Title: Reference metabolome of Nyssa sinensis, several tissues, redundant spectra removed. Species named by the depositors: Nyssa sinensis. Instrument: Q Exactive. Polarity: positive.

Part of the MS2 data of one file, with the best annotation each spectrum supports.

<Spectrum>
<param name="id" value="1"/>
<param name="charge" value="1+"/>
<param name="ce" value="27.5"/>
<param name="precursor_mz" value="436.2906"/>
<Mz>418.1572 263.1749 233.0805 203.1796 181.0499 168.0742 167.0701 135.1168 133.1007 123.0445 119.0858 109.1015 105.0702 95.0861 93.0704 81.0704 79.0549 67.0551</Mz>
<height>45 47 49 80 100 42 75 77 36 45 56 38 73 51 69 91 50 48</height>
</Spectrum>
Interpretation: The ion is C21H42NO8+.
Annotated peaks: 67.0551 C5H7+ | 79.0549 C6H7+ | 81.0704 C6H9+ | 93.0704 C7H9+ | 95.0861 C7H11+ | 105.0702 C8H9+ | 109.1015 C8H13+ | 119.0858 C9H11+ | 123.0445 C7H7O2+ | 133.1007 C10H13+ | 135.1168 C10H15+ | 167.0701 C9H11O3+ | 181.0499 C9H9O4+ | 203.1796 C15H23+ | 233.0805 C13H13O4+

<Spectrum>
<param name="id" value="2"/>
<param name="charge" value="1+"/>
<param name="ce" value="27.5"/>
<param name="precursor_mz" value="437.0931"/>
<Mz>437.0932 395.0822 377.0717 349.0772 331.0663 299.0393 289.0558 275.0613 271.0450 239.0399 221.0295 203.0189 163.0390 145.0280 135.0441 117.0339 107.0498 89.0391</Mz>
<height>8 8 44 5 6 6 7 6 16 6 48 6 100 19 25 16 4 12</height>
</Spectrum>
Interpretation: Best formula C16H11F3N8O4 as [M+H]+; not identified further.
Annotated peaks: 117.0339 C8H5O+ | 135.0441 C8H7O2+ | 163.0390 C9H7O3+ | 271.0450 C10H6F3N4O2+ | 299.0393 C11H6F3N4O3+ | 377.0717 C14H8F3N8O2+ (loss of C2H4O2) | 395.0822 C14H10F3N8O3+ (loss of C2H2O) | 437.0932 C16H12F3N8O4+ (precursor)

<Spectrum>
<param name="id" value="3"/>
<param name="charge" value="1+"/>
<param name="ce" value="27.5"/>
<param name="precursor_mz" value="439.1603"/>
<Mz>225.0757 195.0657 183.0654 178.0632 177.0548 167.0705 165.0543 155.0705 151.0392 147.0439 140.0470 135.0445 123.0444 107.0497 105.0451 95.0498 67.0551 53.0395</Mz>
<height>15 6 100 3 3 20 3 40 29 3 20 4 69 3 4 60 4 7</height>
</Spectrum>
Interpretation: Likely formula C21H26O10 ([M+H]+, ion C21H27O10+).
Structure candidates for C21H26O10 [M+H]+, most likely first: COc1cc(C(O)C(CO)Oc2c(OC)cc(C(=O)CO)cc2OC)cc(OC)c1O (in silico), p=19% | something else, p=81%
Annotated peaks: 53.0395 C4H5+ | 67.0551 C5H7+ | 95.0498 C6H7O+ | 123.0444 C7H7O2+ | 135.0445 C8H7O2+ | 140.0470 C7H8O3+• | 151.0392 C8H7O3+ | 155.0705 C8H11O3+ | 167.0705 C9H11O3+ | 183.0654 C9H11O4+ | 195.0657 C10H11O4+ | 225.0757 C11H13O5+

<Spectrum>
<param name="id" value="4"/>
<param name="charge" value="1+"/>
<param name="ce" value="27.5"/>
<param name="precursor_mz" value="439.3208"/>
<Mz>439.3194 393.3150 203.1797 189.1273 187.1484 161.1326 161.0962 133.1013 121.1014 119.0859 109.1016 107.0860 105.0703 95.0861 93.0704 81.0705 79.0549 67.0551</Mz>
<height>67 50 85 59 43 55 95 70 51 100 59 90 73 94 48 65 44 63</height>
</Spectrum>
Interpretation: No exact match. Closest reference: enoxolone, CC1(C(=O)O)CCC2(C)CCC3(C)C(=CC(=O)C4C5(C)CCC(O)C(C)(C)C5CCC43C)C2C1 ([M+H-H2O]+ 453.3363), shifted by -14.0157 (-CH2). That gives C29H43O3+. The link is tentative.
Annotated peaks: 67.0551 C5H7+ | 79.0549 C6H7+ | 81.0705 C6H9+ | 93.0704 C7H9+ | 95.0861 C7H11+ | 105.0703 C8H9+ | 107.0860 C8H11+ | 109.1016 C8H13+ | 119.0859 C9H11+ | 121.1014 C9H13+ | 133.1013 C10H13+ | 161.0962 C11H13O+ | 161.1326 C12H17+ | 187.1484 C14H19+ | 393.3150 C28H41O+ (loss of CH2O2) | 439.3194 C29H43O3+ (precursor)

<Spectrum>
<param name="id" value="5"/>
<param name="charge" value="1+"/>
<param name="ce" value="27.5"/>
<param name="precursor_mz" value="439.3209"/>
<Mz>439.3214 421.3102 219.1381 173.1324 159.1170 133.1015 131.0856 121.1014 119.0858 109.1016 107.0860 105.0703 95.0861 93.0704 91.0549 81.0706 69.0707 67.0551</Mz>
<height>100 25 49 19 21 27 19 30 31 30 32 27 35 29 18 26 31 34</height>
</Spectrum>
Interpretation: The ion is C29H43O3+.
Annotated peaks: 67.0551 C5H7+ | 69.0707 C5H9+ | 81.0706 C6H9+ | 91.0549 C7H7+ | 93.0704 C7H9+ | 95.0861 C7H11+ | 105.0703 C8H9+ | 107.0860 C8H11+ | 109.1016 C8H13+ | 119.0858 C9H11+ | 121.1014 C9H13+ | 131.0856 C10H11+ | 133.1015 C10H13+ | 159.1170 C12H15+ | 173.1324 C13H17+ | 219.1381 C14H19O2+ | 421.3102 C29H41O2+ (loss of H2O) | 439.3214 C29H43O3+ (precursor)

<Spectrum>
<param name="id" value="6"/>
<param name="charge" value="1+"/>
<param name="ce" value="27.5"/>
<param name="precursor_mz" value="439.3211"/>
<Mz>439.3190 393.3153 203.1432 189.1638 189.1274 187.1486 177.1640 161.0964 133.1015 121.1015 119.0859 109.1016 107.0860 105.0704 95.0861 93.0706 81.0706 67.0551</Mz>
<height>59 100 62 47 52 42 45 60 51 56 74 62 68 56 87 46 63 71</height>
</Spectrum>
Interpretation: The ion is C29H43O3+.
Annotated peaks: 67.0551 C5H7+ | 81.0706 C6H9+ | 93.0706 C7H9+ | 95.0861 C7H11+ | 105.0704 C8H9+ | 107.0860 C8H11+ | 109.1016 C8H13+ | 119.0859 C9H11+ | 121.1015 C9H13+ | 133.1015 C10H13+ | 161.0964 C11H13O+ | 177.1640 C13H21+ | 187.1486 C14H19+ | 189.1274 C13H17O+ | 189.1638 C14H21+ | 203.1432 C14H19O+ | 393.3153 C28H41O+ (loss of CH2O2) | 439.3190 C29H43O3+ (precursor)

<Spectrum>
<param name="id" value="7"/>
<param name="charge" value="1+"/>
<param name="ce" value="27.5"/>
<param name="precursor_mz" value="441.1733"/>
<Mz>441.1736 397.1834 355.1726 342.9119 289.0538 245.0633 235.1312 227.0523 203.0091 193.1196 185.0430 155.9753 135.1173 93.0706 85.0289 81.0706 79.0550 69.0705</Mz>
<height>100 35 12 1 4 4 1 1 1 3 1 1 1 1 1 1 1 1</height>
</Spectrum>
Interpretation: Likely formula C19H30O10 ([M+Na]+, ion C19H30NaO10+).
Annotated peaks: 81.0706 C6H9+ | 193.1196 C10H18NaO2+ | 245.0633 C8H14NaO7+ | 289.0538 C9H14NaO9+ | 355.1726 C16H28NaO7+ (loss of C3H2O3) | 397.1834 C18H30NaO8+ (loss of CO2) | 441.1736 C19H30NaO10+ (precursor)

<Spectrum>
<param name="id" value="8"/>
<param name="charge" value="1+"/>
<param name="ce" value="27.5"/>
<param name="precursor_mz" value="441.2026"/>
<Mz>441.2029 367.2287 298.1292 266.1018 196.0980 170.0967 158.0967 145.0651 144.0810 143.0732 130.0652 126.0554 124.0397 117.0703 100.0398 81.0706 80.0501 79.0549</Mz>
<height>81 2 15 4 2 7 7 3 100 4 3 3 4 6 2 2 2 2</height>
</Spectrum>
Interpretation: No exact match. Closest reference: Yohimbine, COC(=O)C1C(O)CCC2CN3CCc4c([nH]c5ccccc45)C3CC21 ([M+H]+ 355.2016), shifted by +86.0004 (+C3H2O3). So [M+H]+ of C24H28N2O6. The formula is firmer than the structure.
Annotated peaks: 117.0703 C9H9+ | 130.0652 C9H8N+ | 144.0810 C10H10N+ | 158.0967 C11H12N+ | 298.1292 C14H20NO6+ | 441.2029 C24H29N2O6+ (precursor)

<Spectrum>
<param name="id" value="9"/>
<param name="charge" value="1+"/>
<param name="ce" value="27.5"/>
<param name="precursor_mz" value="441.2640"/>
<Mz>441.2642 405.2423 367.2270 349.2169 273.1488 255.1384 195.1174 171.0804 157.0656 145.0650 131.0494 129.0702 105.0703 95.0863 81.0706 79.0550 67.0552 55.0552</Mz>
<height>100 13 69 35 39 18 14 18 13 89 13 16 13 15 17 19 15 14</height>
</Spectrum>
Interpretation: The ion is C27H37O5+.
Annotated peaks: 55.0552 C4H7+ | 67.0552 C5H7+ | 79.0550 C6H7+ | 81.0706 C6H9+ | 95.0863 C7H11+ | 105.0703 C8H9+ | 129.0702 C10H9+ | 131.0494 C9H7O+ | 145.0650 C10H9O+ | 157.0656 C11H9O+ | 171.0804 C12H11O+ | 195.1174 C15H15+ | 255.1384 C17H19O2+ | 273.1488 C17H21O3+ | 349.2169 C24H29O2+ (loss of C3H8O3) | 367.2270 C24H31O3+ (loss of C3H6O2) | 405.2423 C27H33O3+ (loss of 2 H2O) | 441.2642 C27H37O5+ (precursor)

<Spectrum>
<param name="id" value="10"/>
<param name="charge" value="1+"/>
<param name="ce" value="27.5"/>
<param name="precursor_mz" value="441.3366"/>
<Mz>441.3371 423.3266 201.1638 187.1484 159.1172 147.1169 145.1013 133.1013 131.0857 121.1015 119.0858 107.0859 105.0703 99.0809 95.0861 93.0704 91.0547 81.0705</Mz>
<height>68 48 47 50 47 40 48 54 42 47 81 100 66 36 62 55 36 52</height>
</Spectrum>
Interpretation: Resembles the [M+H-H2O]+ spectrum of Asiatic Acid (CC1CCC2(C(=O)O)CCC3(C)C(=CCC4C5(C)CC(O)C(O)C(C)(CO)C5CCC43C)C2C1C, m/z 471.3469); the precursor differs by -CH2O. Ion formula C29H45O3+. The scaffold is a hypothesis.
Annotated peaks: 81.0705 C6H9+ | 91.0547 C7H7+ | 93.0704 C7H9+ | 95.0861 C7H11+ | 105.0703 C8H9+ | 107.0859 C8H11+ | 119.0858 C9H11+ | 121.1015 C9H13+ | 131.0857 C10H11+ | 133.1013 C10H13+ | 145.1013 C11H13+ | 147.1169 C11H15+ | 159.1172 C12H15+ | 187.1484 C14H19+ | 201.1638 C15H21+ | 423.3266 C29H43O2+ (loss of H2O) | 441.3371 C29H45O3+ (precursor)

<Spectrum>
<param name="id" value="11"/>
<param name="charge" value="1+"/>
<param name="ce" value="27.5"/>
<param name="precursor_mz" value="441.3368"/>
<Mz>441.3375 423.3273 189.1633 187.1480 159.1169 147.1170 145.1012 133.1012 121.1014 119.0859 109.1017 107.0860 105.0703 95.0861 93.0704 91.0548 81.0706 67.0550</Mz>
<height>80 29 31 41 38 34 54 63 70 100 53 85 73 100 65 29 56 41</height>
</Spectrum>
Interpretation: Level 3: related to the [M+H-H2O]+ ion of Asiatic Acid, CC1CCC2(C(=O)O)CCC3(C)C(=CCC4C5(C)CC(O)C(O)C(C)(CO)C5CCC43C)C2C1C, with -CH2O (-30.0106 Da). That gives C29H45O3+. The scaffold is a hypothesis.
Annotated peaks: 67.0550 C5H7+ | 81.0706 C6H9+ | 91.0548 C7H7+ | 93.0704 C7H9+ | 95.0861 C7H11+ | 105.0703 C8H9+ | 107.0860 C8H11+ | 109.1017 C8H13+ | 119.0859 C9H11+ | 121.1014 C9H13+ | 133.1012 C10H13+ | 145.1012 C11H13+ | 147.1170 C11H15+ | 159.1169 C12H15+ | 187.1480 C14H19+ | 189.1633 C14H21+ | 423.3273 C29H43O2+ (loss of H2O) | 441.3375 C29H45O3+ (precursor)

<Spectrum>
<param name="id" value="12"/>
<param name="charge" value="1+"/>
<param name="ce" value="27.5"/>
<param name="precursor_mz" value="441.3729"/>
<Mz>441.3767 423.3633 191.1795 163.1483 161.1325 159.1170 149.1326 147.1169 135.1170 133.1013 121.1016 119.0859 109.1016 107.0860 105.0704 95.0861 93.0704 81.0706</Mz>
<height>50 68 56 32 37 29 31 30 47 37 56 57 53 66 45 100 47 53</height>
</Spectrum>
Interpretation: [M+H-2H2O]+ of Protopanaxatriol (C30H52O4); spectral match. CC(C)=CCCC(C)(O)C1CCC2(C)C1C(O)CC1C3(C)CCC(O)C(C)(C)C3C(O)CC12C.
Annotated peaks: 81.0706 C6H9+ | 93.0704 C7H9+ | 95.0861 C7H11+ | 105.0704 C8H9+ | 107.0860 C8H11+ | 109.1016 C8H13+ | 119.0859 C9H11+ | 121.1016 C9H13+ | 133.1013 C10H13+ | 135.1170 C10H15+ | 147.1169 C11H15+ | 149.1326 C11H17+ | 159.1170 C12H15+ | 161.1325 C12H17+ | 163.1483 C12H19+ | 191.1795 C14H23+ | 423.3633 C30H47O+ (loss of H2O) | 441.3767 C30H49O2+ (precursor)

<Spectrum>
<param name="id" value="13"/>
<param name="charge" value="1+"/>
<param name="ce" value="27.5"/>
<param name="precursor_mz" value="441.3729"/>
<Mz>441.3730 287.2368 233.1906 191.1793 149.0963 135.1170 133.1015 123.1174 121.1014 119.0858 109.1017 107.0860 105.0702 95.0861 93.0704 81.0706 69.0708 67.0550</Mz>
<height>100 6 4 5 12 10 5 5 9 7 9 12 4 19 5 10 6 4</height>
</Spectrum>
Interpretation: Likely formula C30H48O2 ([M+H]+, ion C30H49O2+). Class: Prenol lipids.
Structure candidates for C30H48O2 [M+H]+, most likely first: allobetulone, CC1(C)CCC23CCC4(C)C(CCC5C6(C)CCC(=O)C(C)(C)C6CCC54C)C2C1OC3, p=8% | Canophyllal, CC1C(=O)CCC2C1(C)CCC1C2(C)CCC2(C)C3CC(C)(C)CCC3(C=O)CCC12C, p=6% | something else, p=86%
Annotated peaks: 67.0550 C5H7+ | 69.0708 C5H9+ | 81.0706 C6H9+ | 93.0704 C7H9+ | 95.0861 C7H11+ | 105.0702 C8H9+ | 107.0860 C8H11+ | 109.1017 C8H13+ | 119.0858 C9H11+ | 121.1014 C9H13+ | 123.1174 C9H15+ | 133.1015 C10H13+ | 135.1170 C10H15+ | 149.0963 C10H13O+ | 191.1793 C14H23+ | 233.1906 C16H25O+ | 287.2368 C20H31O+ | 441.3730 C30H49O2+ (precursor)

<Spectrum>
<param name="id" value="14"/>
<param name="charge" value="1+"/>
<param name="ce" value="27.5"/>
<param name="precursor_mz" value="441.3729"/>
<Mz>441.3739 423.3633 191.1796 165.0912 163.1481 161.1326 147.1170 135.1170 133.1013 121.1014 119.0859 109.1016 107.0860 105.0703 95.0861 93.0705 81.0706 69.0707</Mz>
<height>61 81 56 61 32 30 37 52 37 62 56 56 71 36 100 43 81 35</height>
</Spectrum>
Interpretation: Likely formula C30H48O2 ([M+H]+, ion C30H49O2+).
Structure candidates for C30H48O2 [M+H]+, most likely first: Soyaspongenol C, CC1(C)C=CC2(C)CCC3(C)C(=CCC4C5(C)CCC(O)C(C)(CO)C5CCC43C)C2C1, p=8% | betulone, C=C(C)C1CCC2(CO)CCC3(C)C(CCC4C5(C)CCC(=O)C(C)(C)C5CCC43C)C12, p=8% | allobetulone, CC1(C)CCC23CCC4(C)C(CCC5C6(C)CCC(=O)C(C)(C)C6CCC54C)C2C1OC3, p=6% | something else, p=78%
Annotated peaks: 69.0707 C5H9+ | 81.0706 C6H9+ | 93.0705 C7H9+ | 95.0861 C7H11+ | 105.0703 C8H9+ | 107.0860 C8H11+ | 109.1016 C8H13+ | 119.0859 C9H11+ | 121.1014 C9H13+ | 133.1013 C10H13+ | 135.1170 C10H15+ | 147.1170 C11H15+ | 161.1326 C12H17+ | 163.1481 C12H19+ | 165.0912 C10H13O2+ | 191.1796 C14H23+ | 423.3633 C30H47O+ (loss of H2O) | 441.3739 C30H49O2+ (precursor)

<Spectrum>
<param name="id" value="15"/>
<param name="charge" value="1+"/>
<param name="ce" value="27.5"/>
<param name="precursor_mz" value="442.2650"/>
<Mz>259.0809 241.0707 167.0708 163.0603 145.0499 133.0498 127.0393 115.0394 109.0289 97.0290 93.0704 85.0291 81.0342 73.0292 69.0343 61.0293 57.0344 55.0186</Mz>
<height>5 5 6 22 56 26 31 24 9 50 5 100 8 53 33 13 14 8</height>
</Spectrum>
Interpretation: [M+NH4]+ of 2-octoxy-6-[[(2S,3R,4S,5R)-3,4,5-trihydroxyoxan-2-yl]oxymethyl]oxane-3,4,5-triol (C19H36O10); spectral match. CCCCCCCCOC1OC(COC2OCC(O)C(O)C2O)C(O)C(O)C1O No standard was run, so an isomer is possible.
Annotated peaks: 55.0186 C3H3O+ | 57.0344 C3H5O+ | 61.0293 C2H5O2+ | 69.0343 C4H5O+ | 73.0292 C3H5O2+ | 81.0342 C5H5O+ | 85.0291 C4H5O2+ | 97.0290 C5H5O2+ | 109.0289 C6H5O2+ | 115.0394 C5H7O3+ | 127.0393 C6H7O3+ | 133.0498 C5H9O4+ | 145.0499 C6H9O4+ | 163.0603 C6H11O5+ | 241.0707 C11H13O6+

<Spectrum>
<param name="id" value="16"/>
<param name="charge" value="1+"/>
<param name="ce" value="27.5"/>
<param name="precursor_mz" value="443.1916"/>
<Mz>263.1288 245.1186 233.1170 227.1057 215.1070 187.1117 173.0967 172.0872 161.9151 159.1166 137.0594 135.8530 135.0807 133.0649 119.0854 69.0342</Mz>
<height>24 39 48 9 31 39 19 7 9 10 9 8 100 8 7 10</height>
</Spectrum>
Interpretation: Likely formula C21H30O10 ([M+H]+, ion C21H31O10+).
Structure candidates for C21H30O10 [M+H]+, most likely first: CC(C=CC1(O)C(C)=CC(=O)CC1(C)COC1OC(CO)C(O)C(O)C1O)=CC(=O)O, p=8% | CC(C=CC1(O)C(COC2OC(CO)C(O)C(O)C2O)=CC(=O)CC1(C)C)=CC(=O)O, p=5% | something else, p=87%
Annotated peaks: 69.0342 C4H5O+ | 119.0854 C9H11+ | 133.0649 C9H9O+ | 135.0807 C9H11O+ | 137.0594 C8H9O2+ | 159.1166 C12H15+ | 173.0967 C12H13O+ | 187.1117 C13H15O+ | 215.1070 C14H15O2+ | 233.1170 C14H17O3+ | 245.1186 C15H17O3+ | 263.1288 C15H19O4+

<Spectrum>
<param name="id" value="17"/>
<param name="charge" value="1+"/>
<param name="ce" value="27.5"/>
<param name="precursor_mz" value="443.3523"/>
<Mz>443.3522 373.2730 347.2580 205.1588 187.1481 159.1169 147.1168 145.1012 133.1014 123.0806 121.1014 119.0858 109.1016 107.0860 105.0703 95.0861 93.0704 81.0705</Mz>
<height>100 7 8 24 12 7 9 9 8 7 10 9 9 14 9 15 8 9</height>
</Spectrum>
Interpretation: Level 3: related to the [M+H-H2O]+ ion of Asiatic Acid, CC1CCC2(C(=O)O)CCC3(C)C(=CCC4C5(C)CC(O)C(O)C(C)(CO)C5CCC43C)C2C1C, with -CO (-27.9949 Da). That gives C29H47O3+. Treat the relationship as a lead only.
Annotated peaks: 81.0705 C6H9+ | 93.0704 C7H9+ | 95.0861 C7H11+ | 105.0703 C8H9+ | 107.0860 C8H11+ | 109.1016 C8H13+ | 119.0858 C9H11+ | 121.1014 C9H13+ | 133.1014 C10H13+ | 145.1012 C11H13+ | 147.1168 C11H15+ | 159.1169 C12H15+ | 187.1481 C14H19+ | 205.1588 C14H21O+ | 443.3522 C29H47O3+ (precursor)

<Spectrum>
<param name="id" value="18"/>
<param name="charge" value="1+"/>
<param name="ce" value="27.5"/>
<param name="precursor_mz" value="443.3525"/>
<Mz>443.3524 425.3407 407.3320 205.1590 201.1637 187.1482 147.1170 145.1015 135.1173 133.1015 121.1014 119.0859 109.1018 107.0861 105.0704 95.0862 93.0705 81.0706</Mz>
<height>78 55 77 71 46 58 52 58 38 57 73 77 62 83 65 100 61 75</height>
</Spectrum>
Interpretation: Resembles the [M+H-H2O]+ spectrum of Asiatic Acid (CC1CCC2(C(=O)O)CCC3(C)C(=CCC4C5(C)CC(O)C(O)C(C)(CO)C5CCC43C)C2C1C, m/z 471.3469); the precursor differs by -CO. That gives C29H47O3+. The scaffold is a hypothesis.
Annotated peaks: 81.0706 C6H9+ | 93.0705 C7H9+ | 95.0862 C7H11+ | 105.0704 C8H9+ | 107.0861 C8H11+ | 109.1018 C8H13+ | 119.0859 C9H11+ | 121.1014 C9H13+ | 133.1015 C10H13+ | 135.1173 C10H15+ | 145.1015 C11H13+ | 147.1170 C11H15+ | 187.1482 C14H19+ | 201.1637 C15H21+ | 205.1590 C14H21O+ | 407.3320 C29H43O+ (loss of 2 H2O) | 425.3407 C29H45O2+ (loss of H2O) | 443.3524 C29H47O3+ (precursor)

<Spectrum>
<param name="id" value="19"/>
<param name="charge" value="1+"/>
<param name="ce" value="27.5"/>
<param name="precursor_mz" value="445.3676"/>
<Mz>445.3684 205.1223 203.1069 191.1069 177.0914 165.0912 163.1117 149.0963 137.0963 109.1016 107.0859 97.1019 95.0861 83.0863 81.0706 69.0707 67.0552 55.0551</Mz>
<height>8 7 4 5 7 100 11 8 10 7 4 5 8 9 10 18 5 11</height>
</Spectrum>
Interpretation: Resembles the [M+H]+ spectrum of alpha-TOCHOPHERYL ACETATE (CC(=O)Oc1c(C)c(C)c2c(c1C)CCC(C)(CCCC(C)CCCC(C)CCCC(C)C)O2, m/z 473.3989); the precursor differs by -C2H4. Formula C29H48O3, [M+H]+. The formula is firmer than the structure.
Annotated peaks: 55.0551 C4H7+ | 67.0552 C5H7+ | 69.0707 C5H9+ | 81.0706 C6H9+ | 83.0863 C6H11+ | 95.0861 C7H11+ | 97.1019 C7H13+ | 107.0859 C8H11+ | 109.1016 C8H13+ | 137.0963 C9H13O+ | 149.0963 C10H13O+ | 165.0912 C10H13O2+ | 445.3684 C29H49O3+ (precursor)

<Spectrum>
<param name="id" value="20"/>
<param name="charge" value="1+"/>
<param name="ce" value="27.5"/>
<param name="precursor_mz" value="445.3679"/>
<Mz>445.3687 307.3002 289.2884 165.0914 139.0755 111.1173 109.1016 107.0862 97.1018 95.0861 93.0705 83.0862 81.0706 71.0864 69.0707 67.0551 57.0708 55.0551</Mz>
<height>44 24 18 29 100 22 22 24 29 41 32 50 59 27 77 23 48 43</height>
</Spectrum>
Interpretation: The ion is C29H49O3+.
Structure candidates for C29H48O3 [M+H]+, most likely first: Cc1c(C)c2c(c(C=O)c1O)CCC(C)(CCCC(C)CCCC(C)CCCC(C)C)O2, p=8% | CC(=CCC1=C(C)C(=O)C2(C)OC2(C)C1=O)CCCC(C)CCCC(C)CCCC(C)C, p=4% | something else, p=88%
Annotated peaks: 55.0551 C4H7+ | 57.0708 C4H9+ | 67.0551 C5H7+ | 69.0707 C5H9+ | 71.0864 C5H11+ | 81.0706 C6H9+ | 83.0862 C6H11+ | 93.0705 C7H9+ | 95.0861 C7H11+ | 97.1018 C7H13+ | 107.0862 C8H11+ | 109.1016 C8H13+ | 111.1173 C8H15+ | 139.0755 C8H11O2+ | 165.0914 C10H13O2+ | 307.3002 C21H39O+ | 445.3687 C29H49O3+ (precursor)

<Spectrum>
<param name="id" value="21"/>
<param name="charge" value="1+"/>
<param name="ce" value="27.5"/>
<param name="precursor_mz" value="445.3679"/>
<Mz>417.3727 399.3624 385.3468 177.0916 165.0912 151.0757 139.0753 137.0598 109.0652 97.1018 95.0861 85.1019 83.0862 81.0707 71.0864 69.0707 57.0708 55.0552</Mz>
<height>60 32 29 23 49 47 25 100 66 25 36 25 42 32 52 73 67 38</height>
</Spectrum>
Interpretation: The ion is C29H49O3+.
Structure candidates for C29H48O3 [M+H]+, most likely first: Cc1c(OC=O)cc2c(c1C)OC(C)(CCCC(C)CCCC(C)CCCC(C)C)CC2, p=8% | Cc1cc2c(c(C)c1OC=O)CCC(C)(CCCC(C)CCCC(C)CCCC(C)C)O2, p=5% | CC(=O)Oc1cc(C)c2c(c1)CCC(C)(CCCC(C)CCCC(C)CCCC(C)C)O2, p=4% | Cc1c(C)c2c(c(C=O)c1O)CCC(C)(CCCC(C)CCCC(C)CCCC(C)C)O2, p=4% | something else, p=79%
Annotated peaks: 55.0552 C4H7+ | 57.0708 C4H9+ | 69.0707 C5H9+ | 71.0864 C5H11+ | 81.0707 C6H9+ | 83.0862 C6H11+ | 85.1019 C6H13+ | 95.0861 C7H11+ | 97.1018 C7H13+ | 109.0652 C7H9O+ | 137.0598 C8H9O2+ | 139.0753 C8H11O2+ | 151.0757 C9H11O2+ | 165.0912 C10H13O2+ | 177.0916 C11H13O2+ | 385.3468 C27H45O+ (loss of C2H4O2) | 399.3624 C28H47O+ (loss of CH2O2) | 417.3727 C28H49O2+ (loss of CO)

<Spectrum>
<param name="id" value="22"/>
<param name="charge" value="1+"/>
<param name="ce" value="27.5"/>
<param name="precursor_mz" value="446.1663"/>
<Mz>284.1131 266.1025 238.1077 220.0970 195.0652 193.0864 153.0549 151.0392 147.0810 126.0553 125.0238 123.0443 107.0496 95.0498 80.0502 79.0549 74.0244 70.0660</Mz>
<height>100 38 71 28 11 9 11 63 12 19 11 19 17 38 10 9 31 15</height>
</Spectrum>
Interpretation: Likely formula C19H27NO11 ([M+H]+, ion C19H28NO11+).
Annotated peaks: 70.0660 C4H8N+ | 74.0244 C2H4NO2+ | 79.0549 C6H7+ | 80.0502 C5H6N+ | 95.0498 C6H7O+ | 107.0496 C7H7O+ | 123.0443 C7H7O2+ | 125.0238 C6H5O3+ | 126.0553 C6H8NO2+ | 147.0810 C10H11O+ | 151.0392 C8H7O3+ | 153.0549 C8H9O3+ | 193.0864 C11H13O3+ | 195.0652 C10H11O4+ | 220.0970 C12H14NO3+ | 238.1077 C12H16NO4+ | 266.1025 C13H16NO5+ | 284.1131 C13H18NO6+

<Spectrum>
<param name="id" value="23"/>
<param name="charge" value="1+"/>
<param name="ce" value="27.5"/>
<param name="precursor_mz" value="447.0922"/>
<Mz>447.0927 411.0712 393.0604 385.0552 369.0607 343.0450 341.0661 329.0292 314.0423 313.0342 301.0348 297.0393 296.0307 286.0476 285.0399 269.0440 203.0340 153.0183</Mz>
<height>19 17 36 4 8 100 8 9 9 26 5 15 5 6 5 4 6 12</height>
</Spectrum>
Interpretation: The ion is C21H19O11+.
Annotated peaks: 153.0183 C7H5O4+ | 203.0340 C11H7O4+ | 285.0399 C15H9O6+ | 297.0393 C16H9O6+ | 301.0348 C15H9O7+ | 313.0342 C16H9O7+ | 329.0292 C16H9O8+ | 341.0661 C18H13O7+ | 343.0450 C17H11O8+ | 369.0607 C19H13O8+ (loss of C2H6O3) | 385.0552 C19H13O9+ (loss of C2H6O2) | 393.0604 C21H13O8+ (loss of 3 H2O) | 411.0712 C21H15O9+ (loss of 2 H2O) | 447.0927 C21H19O11+ (precursor)

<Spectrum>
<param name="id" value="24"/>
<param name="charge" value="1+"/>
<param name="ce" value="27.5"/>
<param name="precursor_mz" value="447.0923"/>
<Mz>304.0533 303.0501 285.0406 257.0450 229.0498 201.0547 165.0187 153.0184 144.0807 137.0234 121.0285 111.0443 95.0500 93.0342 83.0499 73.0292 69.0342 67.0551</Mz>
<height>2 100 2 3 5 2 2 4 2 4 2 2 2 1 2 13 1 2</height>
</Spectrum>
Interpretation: Likely formula C21H18O11 ([M+H]+, ion C21H19O11+).
Structure candidates for C21H18O11 [M+H]+, most likely first: CC1OC(Oc2c(-c3ccc(O)c(O)c3)oc3cc(O)cc(O)c3c2=O)C(=O)C(O)C1O (in silico), p=13% | something else, p=87%
Annotated peaks: 73.0292 C3H5O2+ | 153.0184 C7H5O4+ | 229.0498 C13H9O4+ | 303.0501 C15H11O7+

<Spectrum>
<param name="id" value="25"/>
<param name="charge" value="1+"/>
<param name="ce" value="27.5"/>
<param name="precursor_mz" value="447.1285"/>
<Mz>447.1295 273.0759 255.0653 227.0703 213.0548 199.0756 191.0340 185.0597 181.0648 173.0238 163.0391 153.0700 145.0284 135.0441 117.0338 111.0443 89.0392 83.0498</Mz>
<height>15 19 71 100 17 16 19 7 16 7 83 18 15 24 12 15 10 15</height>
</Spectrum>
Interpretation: Likely formula C22H22O10 ([M+H]+, ion C22H23O10+).
Structure candidates for C22H22O10 [M+H]+, most likely first: Cc1c(O)cc(C=CC(=O)OC2CC(O)(C(=O)O)CC(O)C2O)c2cccc(=O)c(O)c12, p=12% | something else, p=88%
Annotated peaks: 83.0498 C5H7O+ | 89.0392 C7H5+ | 111.0443 C6H7O2+ | 117.0338 C8H5O+ | 135.0441 C8H7O2+ | 145.0284 C9H5O2+ | 153.0700 C12H9+ | 163.0391 C9H7O3+ | 181.0648 C13H9O+ | 185.0597 C12H9O2+ | 191.0340 C10H7O4+ | 199.0756 C13H11O2+ | 213.0548 C13H9O3+ | 227.0703 C14H11O3+ | 255.0653 C15H11O4+ | 273.0759 C15H13O5+ | 447.1295 C22H23O10+ (precursor)

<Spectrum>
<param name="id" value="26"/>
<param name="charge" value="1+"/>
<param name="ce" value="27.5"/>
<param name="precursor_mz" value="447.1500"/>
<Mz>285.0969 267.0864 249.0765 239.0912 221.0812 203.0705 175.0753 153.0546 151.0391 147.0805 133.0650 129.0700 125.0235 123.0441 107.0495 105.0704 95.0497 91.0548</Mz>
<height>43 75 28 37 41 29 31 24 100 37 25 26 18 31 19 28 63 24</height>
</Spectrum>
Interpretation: Likely formula C19H26O12 ([M+H]+, ion C19H27O12+).
Annotated peaks: 91.0548 C7H7+ | 95.0497 C6H7O+ | 105.0704 C8H9+ | 107.0495 C7H7O+ | 123.0441 C7H7O2+ | 125.0235 C6H5O3+ | 129.0700 C10H9+ | 133.0650 C9H9O+ | 147.0805 C10H11O+ | 151.0391 C8H7O3+ | 153.0546 C8H9O3+ | 175.0753 C11H11O2+ | 203.0705 C12H11O3+ | 221.0812 C12H13O4+ | 239.0912 C12H15O5+ | 249.0765 C13H13O5+ | 267.0864 C13H15O6+ | 285.0969 C13H17O7+

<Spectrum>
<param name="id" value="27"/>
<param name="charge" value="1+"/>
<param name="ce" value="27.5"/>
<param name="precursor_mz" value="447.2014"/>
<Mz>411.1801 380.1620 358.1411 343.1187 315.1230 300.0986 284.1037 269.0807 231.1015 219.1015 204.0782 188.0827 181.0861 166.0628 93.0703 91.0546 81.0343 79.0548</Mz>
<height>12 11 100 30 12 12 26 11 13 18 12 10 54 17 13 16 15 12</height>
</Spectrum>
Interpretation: Level 3: C24H30O8 | [M+H]+ | epiyangambin or isomer | COc1cc(C2OCC3C(c4cc(OC)c(OC)c(OC)c4)OCC23)cc(OC)c1OC.
Annotated peaks: 81.0343 C5H5O+ | 166.0628 C9H10O3+• | 181.0861 C10H13O3+ | 204.0782 C12H12O3+• | 219.1015 C13H15O3+ | 231.1015 C14H15O3+ | 269.0807 C16H13O4+ | 315.1230 C18H19O5+ | 343.1187 C19H19O6+ | 358.1411 C20H22O6+• | 380.1620 C23H24O5+• | 411.1801 C24H27O6+ (loss of 2 H2O)

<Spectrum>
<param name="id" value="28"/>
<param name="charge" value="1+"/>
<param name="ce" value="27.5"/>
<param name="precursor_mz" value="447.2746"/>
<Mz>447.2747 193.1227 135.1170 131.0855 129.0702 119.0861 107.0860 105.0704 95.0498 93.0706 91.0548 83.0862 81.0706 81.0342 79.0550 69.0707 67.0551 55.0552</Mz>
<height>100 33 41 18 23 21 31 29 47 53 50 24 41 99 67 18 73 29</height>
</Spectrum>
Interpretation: The ion is C26H39O6+.
Annotated peaks: 55.0552 C4H7+ | 67.0551 C5H7+ | 69.0707 C5H9+ | 79.0550 C6H7+ | 81.0342 C5H5O+ | 81.0706 C6H9+ | 83.0862 C6H11+ | 91.0548 C7H7+ | 93.0706 C7H9+ | 95.0498 C6H7O+ | 105.0704 C8H9+ | 107.0860 C8H11+ | 119.0861 C9H11+ | 129.0702 C10H9+ | 131.0855 C10H11+ | 135.1170 C10H15+ | 193.1227 C12H17O2+ | 447.2747 C26H39O6+ (precursor)

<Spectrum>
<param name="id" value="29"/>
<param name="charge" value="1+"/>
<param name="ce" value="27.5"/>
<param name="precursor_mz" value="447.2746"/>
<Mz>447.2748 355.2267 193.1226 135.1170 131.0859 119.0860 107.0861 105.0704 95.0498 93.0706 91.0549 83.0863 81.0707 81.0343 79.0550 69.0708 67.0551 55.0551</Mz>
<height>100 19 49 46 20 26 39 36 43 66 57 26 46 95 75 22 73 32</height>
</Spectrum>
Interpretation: The ion is C26H39O6+.
Annotated peaks: 55.0551 C4H7+ | 67.0551 C5H7+ | 69.0708 C5H9+ | 79.0550 C6H7+ | 81.0343 C5H5O+ | 81.0707 C6H9+ | 83.0863 C6H11+ | 91.0549 C7H7+ | 93.0706 C7H9+ | 95.0498 C6H7O+ | 105.0704 C8H9+ | 107.0861 C8H11+ | 119.0860 C9H11+ | 131.0859 C10H11+ | 135.1170 C10H15+ | 193.1226 C12H17O2+ | 355.2267 C23H31O3+ (loss of C3H8O3) | 447.2748 C26H39O6+ (precursor)
